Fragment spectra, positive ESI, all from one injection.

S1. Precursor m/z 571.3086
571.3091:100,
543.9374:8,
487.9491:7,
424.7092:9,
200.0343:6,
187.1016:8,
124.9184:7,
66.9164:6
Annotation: Not annotated. CE 27.5.

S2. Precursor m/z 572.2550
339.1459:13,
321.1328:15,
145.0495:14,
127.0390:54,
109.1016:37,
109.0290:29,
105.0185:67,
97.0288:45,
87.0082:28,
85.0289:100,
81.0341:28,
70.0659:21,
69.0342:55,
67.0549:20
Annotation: Ion formula C23H42NO15+; adduct and structure open. Estimated probability 0.99. CE 27.5.
Assigned peaks: 67.0549: C5H7+ | 69.0342: C4H5O+ | 81.0341: C5H5O+ | 85.0289: C4H5O2+ | 87.0082: C3H3O3+ | 97.0288: C5H5O2+ | 105.0185: C3H5O4+ | 109.0290: C6H5O2+ | 109.1016: C8H13+ | 127.0390: C6H7O3+ | 145.0495: C6H9O4+

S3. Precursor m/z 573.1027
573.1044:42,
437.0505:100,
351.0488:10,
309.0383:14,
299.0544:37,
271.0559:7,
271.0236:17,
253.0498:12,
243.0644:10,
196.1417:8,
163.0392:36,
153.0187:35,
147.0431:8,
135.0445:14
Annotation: Likely formula C30H20O12 ([M+H]+, ion C30H21O12+). Estimated probability 0.98. CE 27.5.
Assigned peaks: 135.0445: C8H7O2+ | 153.0187: C7H5O4+ | 163.0392: C9H7O3+ | 253.0498: C15H9O4+ | 437.0505: C22H13O10+ (loss of C8H8O2) | 573.1044: precursor

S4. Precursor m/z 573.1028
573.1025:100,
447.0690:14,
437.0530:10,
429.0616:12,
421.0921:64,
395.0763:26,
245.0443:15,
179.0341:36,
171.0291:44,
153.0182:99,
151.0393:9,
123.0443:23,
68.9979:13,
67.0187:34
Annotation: Likely formula C30H20O12 ([M+H]+, ion C30H21O12+). Class: Flavonoids. Estimated probability 0.98. CE 27.5.
Assigned peaks: 67.0187: C4H3O+ | 68.9979: C3HO2+ | 123.0443: C7H7O2+ | 151.0393: C8H7O3+ | 153.0182: C7H5O4+ | 171.0291: C7H7O5+ | 179.0341: C9H7O4+ | 245.0443: C13H9O5+ | 395.0763: C21H15O8+ (loss of C9H6O4) | 421.0921: C23H17O8+ (loss of C7H4O4) | 429.0616: C24H13O8+ (loss of C6H8O4) | 573.1025: precursor

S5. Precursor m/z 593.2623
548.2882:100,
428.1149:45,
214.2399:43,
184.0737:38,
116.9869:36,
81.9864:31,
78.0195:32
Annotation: No annotation. CE 27.5.

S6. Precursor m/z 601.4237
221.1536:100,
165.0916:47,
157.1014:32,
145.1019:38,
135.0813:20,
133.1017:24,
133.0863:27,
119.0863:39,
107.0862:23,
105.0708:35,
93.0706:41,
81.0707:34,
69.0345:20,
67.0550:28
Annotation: Ion formula C40H57O4+; adduct and structure open. Class: Prenol lipids. Estimated probability 1.00. CE 27.5.
Assigned peaks: 67.0550: C5H7+ | 69.0345: C4H5O+ | 81.0707: C6H9+ | 93.0706: C7H9+ | 105.0708: C8H9+ | 107.0862: C8H11+ | 119.0863: C9H11+ | 133.1017: C10H13+ | 135.0813: C9H11O+ | 145.1019: C11H13+ | 157.1014: C12H13+ | 165.0916: C10H13O2+ | 221.1536: C14H21O2+

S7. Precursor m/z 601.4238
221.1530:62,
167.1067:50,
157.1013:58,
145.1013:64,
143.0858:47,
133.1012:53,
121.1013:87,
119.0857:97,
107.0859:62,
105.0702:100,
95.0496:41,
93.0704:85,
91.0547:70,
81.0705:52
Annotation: Ion formula C40H57O4+; adduct and structure open. Estimated probability 0.99. CE 27.5.
Assigned peaks: 81.0705: C6H9+ | 91.0547: C7H7+ | 93.0704: C7H9+ | 95.0496: C6H7O+ | 105.0702: C8H9+ | 107.0859: C8H11+ | 119.0857: C9H11+ | 121.1013: C9H13+ | 133.1012: C10H13+ | 143.0858: C11H11+ | 145.1013: C11H13+ | 157.1013: C12H13+ | 167.1067: C10H15O2+

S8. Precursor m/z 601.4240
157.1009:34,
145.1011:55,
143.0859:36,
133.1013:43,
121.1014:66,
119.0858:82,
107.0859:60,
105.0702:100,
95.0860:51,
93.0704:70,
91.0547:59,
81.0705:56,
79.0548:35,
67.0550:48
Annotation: Ion formula C40H57O4+; adduct and structure open. Estimated probability 0.99. CE 27.5.
Assigned peaks: 67.0550: C5H7+ | 79.0548: C6H7+ | 81.0705: C6H9+ | 91.0547: C7H7+ | 93.0704: C7H9+ | 95.0860: C7H11+ | 105.0702: C8H9+ | 107.0859: C8H11+ | 119.0858: C9H11+ | 121.1014: C9H13+ | 133.1013: C10H13+ | 143.0859: C11H11+ | 145.1011: C11H13+ | 157.1009: C12H13+

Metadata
Organism listed for the study: Physcomitrium patens
Mass spectrometer: Q Exactive
Dataset: Reference metabolome of Physcomitrium patens, several tissues, redundant spectra removed
